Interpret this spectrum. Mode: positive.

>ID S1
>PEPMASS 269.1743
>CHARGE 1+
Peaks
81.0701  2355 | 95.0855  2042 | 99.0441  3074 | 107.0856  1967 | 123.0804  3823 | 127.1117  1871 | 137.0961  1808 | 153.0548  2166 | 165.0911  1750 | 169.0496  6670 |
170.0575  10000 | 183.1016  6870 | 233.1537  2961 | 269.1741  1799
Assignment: Composition C15H25O4+; not identified further. Retention 2.6 min.
Peaks:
- 269.1741 C15H25O4+ precursor
- 233.1537 C15H21O2+ (2 H2O lost)
- 183.1016 C10H15O3+ (C5H10O lost)
- 170.0575 C8H10O4+•
- 169.0496 C8H9O4+
- 165.0911 C10H13O2+
- 153.0548 C8H9O3+
- 137.0961 C9H13O+
- 127.1117 C8H15O+
- 107.0856 C8H11+
- 99.0441 C5H7O2+
- 95.0855 C7H11+
- 81.0701 C6H9+

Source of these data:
Species: Homo sapiens
Instrument: Q Exactive
Sample: extract: ethanol-water (9:1); material: arm skin swab; method: C18 reverse phase, positive ESI, Q Exactive; time: day 3
Accession: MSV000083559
